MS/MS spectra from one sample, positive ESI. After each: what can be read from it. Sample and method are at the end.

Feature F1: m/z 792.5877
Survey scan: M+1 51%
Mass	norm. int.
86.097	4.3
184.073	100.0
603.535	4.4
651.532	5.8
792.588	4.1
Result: Level 3: PC O-38:6 | C46H82NO7P | [M+H]+. Sum composition; the individual chains are not resolved. Elutes at 542 s. Energy setting: 25.
Peak assignments: 792.588 C46H83NO7P+ precursor | 651.532 C36H76O7P+ | 603.535 C39H71O4+ | 184.073 C5H15NO4P+ | 86.097 C5H12N+

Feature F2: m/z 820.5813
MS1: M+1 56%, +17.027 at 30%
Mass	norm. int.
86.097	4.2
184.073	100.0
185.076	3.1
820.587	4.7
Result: The ion is C47H83NO8P+. Class: Glycerophospholipids. Elutes at 543 s. Energy setting: 25.
Peak assignments: 820.587 C47H83NO8P+ precursor | 184.073 C5H15NO4P+ | 86.097 C5H12N+

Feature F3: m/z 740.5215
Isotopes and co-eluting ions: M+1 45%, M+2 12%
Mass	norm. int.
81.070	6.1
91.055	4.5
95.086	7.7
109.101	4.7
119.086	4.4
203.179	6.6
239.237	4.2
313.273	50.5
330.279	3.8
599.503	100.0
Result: PE 36:4, C41H74NO8P, [M+H]+; phosphatidylethanolamine by its class-specific fragments. Elutes at 544 s. Energy setting: 25.
Peak assignments: 599.503 C39H67O4+ | 239.237 C16H31O+ | 203.179 C15H23+ | 119.086 C9H11+ | 109.101 C8H13+ | 95.086 C7H11+ | 91.055 C7H7+ | 81.070 C6H9+

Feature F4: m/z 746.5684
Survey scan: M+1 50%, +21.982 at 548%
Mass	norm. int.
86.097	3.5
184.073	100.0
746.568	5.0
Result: C41H81NO8P+; most likely C41H80NO8P as [M+H]+. No structure assigned. Class: Glycerophospholipids. Elutes at 544 s. Energy setting: 25.
Peak assignments: 746.568 C41H81NO8P+ precursor | 184.073 C5H15NO4P+

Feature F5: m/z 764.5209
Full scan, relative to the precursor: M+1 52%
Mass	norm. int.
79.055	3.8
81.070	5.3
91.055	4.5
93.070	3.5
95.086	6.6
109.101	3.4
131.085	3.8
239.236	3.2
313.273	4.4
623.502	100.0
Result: Fragments are those of a phosphatidylethanolamine. Mass fits PE 38:6, C43H74NO8P, as [M+H]+. Only the total of carbons and double bonds is known. Elutes at 544 s. Energy setting: 25.
Peak assignments: 313.273 C19H37O3+ | 95.086 C7H11+ | 91.055 C7H7+ | 81.070 C6H9+

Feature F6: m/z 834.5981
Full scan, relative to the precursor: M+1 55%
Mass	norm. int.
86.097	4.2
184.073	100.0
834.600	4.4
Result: C48H85NO8P+; most likely C48H84NO8P as [M+H]+. No structure assigned. Class: Glycerophospholipids. Elutes at 545 s. Energy setting: 25.
Peak assignments: 834.600 C48H85NO8P+ precursor | 184.073 C5H15NO4P+ | 86.097 C5H12N+

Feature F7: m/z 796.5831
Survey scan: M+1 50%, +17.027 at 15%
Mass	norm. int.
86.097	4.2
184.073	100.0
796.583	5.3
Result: Best ion formula, uncertain: C45H83NO8P+. Elutes at 545 s. Energy setting: 25.
Peak assignments: 796.583 C45H83NO8P+ precursor | 184.073 C5H15NO4P+ | 86.097 C5H12N+

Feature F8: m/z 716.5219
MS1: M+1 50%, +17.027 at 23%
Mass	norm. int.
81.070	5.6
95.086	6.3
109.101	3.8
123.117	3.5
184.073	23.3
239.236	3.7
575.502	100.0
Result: The ion is C39H75NO8P+. Class: Glycerophospholipids. Elutes at 545 s. Energy setting: 25.
Peak assignments: 575.502 C37H67O4+ | 184.073 C5H15NO4P+ | 95.086 C7H11+ | 81.070 C6H9+

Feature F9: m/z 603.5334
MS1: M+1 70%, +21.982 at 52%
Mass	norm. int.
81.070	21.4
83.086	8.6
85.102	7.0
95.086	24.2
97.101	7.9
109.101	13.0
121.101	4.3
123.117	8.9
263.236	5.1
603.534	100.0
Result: The ion is C39H71O4+. Class: Glycerolipids. Elutes at 548 s. Energy setting: 25.
Peak assignments: 603.534 C39H71O4+ precursor | 263.236 C18H31O+ | 123.117 C9H15+ | 121.101 C9H13+ | 109.101 C8H13+ | 97.101 C7H13+ | 95.086 C7H11+ | 85.102 C6H13+ | 83.086 C6H11+ | 81.070 C6H9+

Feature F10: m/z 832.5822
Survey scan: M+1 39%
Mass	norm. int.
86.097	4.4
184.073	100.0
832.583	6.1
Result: C48H83NO8P+; most likely C48H82NO8P as [M+H]+. No structure assigned. Class: Glycerophospholipids. Elutes at 548 s. Energy setting: 25.
Peak assignments: 832.583 C48H83NO8P+ precursor | 184.073 C5H15NO4P+ | 86.097 C5H12N+

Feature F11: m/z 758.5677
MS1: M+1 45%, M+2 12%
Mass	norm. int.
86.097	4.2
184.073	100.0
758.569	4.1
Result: [M+H]+ of PC 34:2, C42H80NO8P. Elutes at 549 s. Energy setting: 25.
Peak assignments: 758.569 C42H81NO8P+ precursor | 184.073 C5H15NO4P+ | 86.097 C5H12N+

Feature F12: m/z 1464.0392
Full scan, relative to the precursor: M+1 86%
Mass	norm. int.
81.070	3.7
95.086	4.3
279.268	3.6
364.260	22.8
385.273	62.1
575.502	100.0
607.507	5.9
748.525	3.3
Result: Unknown. Elutes at 549 s. Energy setting: 25.

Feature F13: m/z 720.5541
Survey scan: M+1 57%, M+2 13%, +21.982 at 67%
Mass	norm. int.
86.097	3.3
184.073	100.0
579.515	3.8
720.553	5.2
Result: Fragments are those of a phosphatidylcholine. Mass fits PC 31:0, C39H78NO8P, as [M+H]+. Only the total of carbons and double bonds is known. Elutes at 549 s. Energy setting: 25.
Peak assignments: 720.553 C39H79NO8P+ precursor | 184.073 C5H15NO4P+

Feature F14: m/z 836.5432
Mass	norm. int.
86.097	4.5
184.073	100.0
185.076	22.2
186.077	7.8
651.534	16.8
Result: C46H79NO10P+; most likely C46H78NO10P as [M+H]+. No structure assigned. Class: Glycerophospholipids. Elutes at 550 s. Energy setting: 25.
Peak assignments: 184.073 C5H15NO4P+ | 86.097 C5H12N+

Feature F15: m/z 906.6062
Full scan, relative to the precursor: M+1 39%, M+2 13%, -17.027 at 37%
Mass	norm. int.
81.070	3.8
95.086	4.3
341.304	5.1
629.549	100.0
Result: phosphatidylinositol; PI 38:3; C47H85O13P; [M+NH4]+. Elutes at 550 s. Energy setting: 25.
Peak assignments: 629.549 C41H73O4+ | 95.086 C7H11+

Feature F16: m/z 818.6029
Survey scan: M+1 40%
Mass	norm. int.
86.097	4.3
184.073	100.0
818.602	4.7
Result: [M+H]+ of PC O-40:7, C48H84NO7P (rule-based lipid annotation). Sum composition; the individual chains are not resolved. Elutes at 550 s. Energy setting: 25.
Peak assignments: 818.602 C48H85NO7P+ precursor | 184.073 C5H15NO4P+ | 86.097 C5H12N+

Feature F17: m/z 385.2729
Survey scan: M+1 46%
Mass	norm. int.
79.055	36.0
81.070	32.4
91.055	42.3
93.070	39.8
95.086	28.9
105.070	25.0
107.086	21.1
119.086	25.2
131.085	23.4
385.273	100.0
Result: The ion is C25H37O3+. Elutes at 550 s. Energy setting: 25.
Peak assignments: 385.273 C25H37O3+ precursor | 131.085 C10H11+ | 119.086 C9H11+ | 107.086 C8H11+ | 105.070 C8H9+ | 95.086 C7H11+ | 93.070 C7H9+ | 91.055 C7H7+ | 81.070 C6H9+ | 79.055 C6H7+

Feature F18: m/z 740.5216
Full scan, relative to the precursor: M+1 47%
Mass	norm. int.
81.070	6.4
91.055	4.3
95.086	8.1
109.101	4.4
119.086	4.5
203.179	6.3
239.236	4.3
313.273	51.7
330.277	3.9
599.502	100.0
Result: Level 3: PE 36:4 | C41H74NO8P | [M+H]+. Elutes at 551 s. Energy setting: 25.
Peak assignments: 599.502 C39H67O4+ | 203.179 C15H23+ | 119.086 C9H11+ | 109.101 C8H13+ | 95.086 C7H11+ | 91.055 C7H7+ | 81.070 C6H9+

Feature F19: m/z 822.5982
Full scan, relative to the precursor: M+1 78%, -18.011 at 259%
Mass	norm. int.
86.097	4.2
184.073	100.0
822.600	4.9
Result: Best ion formula, uncertain: C47H85NO8P+. Elutes at 551 s. Energy setting: 25.
Peak assignments: 822.600 C47H85NO8P+ precursor | 184.073 C5H15NO4P+ | 86.097 C5H12N+

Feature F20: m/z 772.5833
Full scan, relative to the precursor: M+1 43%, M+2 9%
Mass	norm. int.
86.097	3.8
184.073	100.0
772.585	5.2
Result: C43H83NO8P+; most likely C43H82NO8P as [M+H]+. No structure assigned. Class: Glycerophospholipids. Elutes at 552 s. Energy setting: 25.
Peak assignments: 772.585 C43H83NO8P+ precursor | 184.073 C5H15NO4P+

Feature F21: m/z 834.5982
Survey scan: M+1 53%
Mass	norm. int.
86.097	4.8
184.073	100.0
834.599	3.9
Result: C48H85NO8P+; most likely C48H84NO8P as [M+H]+. No structure assigned. Class: Glycerophospholipids. Elutes at 552 s. Energy setting: 25.
Peak assignments: 834.599 C48H85NO8P+ precursor | 184.073 C5H15NO4P+ | 86.097 C5H12N+

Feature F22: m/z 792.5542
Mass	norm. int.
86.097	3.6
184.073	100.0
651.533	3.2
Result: Best ion formula, uncertain: C45H79NO8P+. Elutes at 552 s. Energy setting: 25.
Peak assignments: 184.073 C5H15NO4P+

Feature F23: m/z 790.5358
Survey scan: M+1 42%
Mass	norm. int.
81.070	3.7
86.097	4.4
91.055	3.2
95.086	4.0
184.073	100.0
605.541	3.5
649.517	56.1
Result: The ion is C45H77NO8P+. Class: Glycerophospholipids. Elutes at 552 s. Energy setting: 25.
Peak assignments: 184.073 C5H15NO4P+ | 95.086 C7H11+ | 86.097 C5H12N+

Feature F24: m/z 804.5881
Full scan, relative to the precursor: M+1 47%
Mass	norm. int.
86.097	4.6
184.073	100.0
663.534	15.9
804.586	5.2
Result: The ion is C47H83NO7P+. Class: Glycerophospholipids. Elutes at 552 s. Energy setting: 25.
Peak assignments: 804.586 C47H83NO7P+ precursor | 184.073 C5H15NO4P+ | 86.097 C5H12N+

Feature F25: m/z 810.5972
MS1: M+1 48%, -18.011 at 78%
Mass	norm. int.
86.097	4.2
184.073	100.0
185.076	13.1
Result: C46H85NO8P+; most likely C46H84NO8P as [M+H]+. No structure assigned. Class: Glycerophospholipids. Elutes at 553 s. Energy setting: 25.
Peak assignments: 184.073 C5H15NO4P+ | 86.097 C5H12N+

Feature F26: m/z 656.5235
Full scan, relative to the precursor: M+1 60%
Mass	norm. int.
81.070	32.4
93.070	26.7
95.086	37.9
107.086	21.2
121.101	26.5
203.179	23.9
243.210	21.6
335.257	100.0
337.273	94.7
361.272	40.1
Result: Level 3: DG 38:7 | C41H66O5 | [M+NH4]+. Only the total of carbons and double bonds is known. Elutes at 554 s. Energy setting: 25.
Peak assignments: 335.257 C21H35O3+ | 243.210 C18H27+ | 203.179 C15H23+ | 121.101 C9H13+ | 107.086 C8H11+ | 95.086 C7H11+ | 93.070 C7H9+ | 81.070 C6H9+

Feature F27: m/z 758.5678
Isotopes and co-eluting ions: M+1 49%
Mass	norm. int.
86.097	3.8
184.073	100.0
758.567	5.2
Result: [M+H]+ of PC 34:2, C42H80NO8P. Elutes at 555 s. Energy setting: 25.
Peak assignments: 758.567 C42H81NO8P+ precursor | 184.073 C5H15NO4P+

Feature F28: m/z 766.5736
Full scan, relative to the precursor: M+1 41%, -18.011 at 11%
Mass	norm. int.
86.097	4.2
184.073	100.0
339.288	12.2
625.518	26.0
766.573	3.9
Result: [M+H]+ of PC O-36:5, C44H80NO7P (rule-based lipid annotation). Only the total of carbons and double bonds is known. Elutes at 555 s. Energy setting: 25.
Peak assignments: 766.573 C44H81NO7P+ precursor | 184.073 C5H15NO4P+ | 86.097 C5H12N+

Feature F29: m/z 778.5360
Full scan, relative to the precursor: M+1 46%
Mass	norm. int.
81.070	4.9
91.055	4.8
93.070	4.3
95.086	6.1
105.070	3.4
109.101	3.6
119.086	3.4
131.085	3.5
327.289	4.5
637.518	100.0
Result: PE 39:6, C44H76NO8P, [M+H]+; phosphatidylethanolamine by its class-specific fragments. Sum composition; the individual chains are not resolved. Elutes at 556 s. Energy setting: 25.
Peak assignments: 327.289 C20H39O3+ | 95.086 C7H11+ | 93.070 C7H9+ | 91.055 C7H7+ | 81.070 C6H9+

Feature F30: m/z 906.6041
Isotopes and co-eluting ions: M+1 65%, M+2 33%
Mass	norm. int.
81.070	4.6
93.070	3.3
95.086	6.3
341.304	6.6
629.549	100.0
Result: PI 38:3, C47H85O13P, [M+NH4]+; phosphatidylinositol by its class-specific fragments. Elutes at 557 s. Energy setting: 25.
Peak assignments: 629.549 C41H73O4+ | 341.304 C21H41O3+ | 95.086 C7H11+ | 81.070 C6H9+

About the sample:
Source: Mus musculus
MS platform: Thermo Q Exactive Plus Orbitrap
Study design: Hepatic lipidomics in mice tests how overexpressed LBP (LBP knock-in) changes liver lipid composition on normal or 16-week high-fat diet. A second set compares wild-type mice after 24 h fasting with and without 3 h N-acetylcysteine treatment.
Genotype: wild type
Time: 3 h NAC
Material: liver
Method: positive mode, reversed phase C18
Treatment: 24 h fasting then N-acetylcysteine
Study: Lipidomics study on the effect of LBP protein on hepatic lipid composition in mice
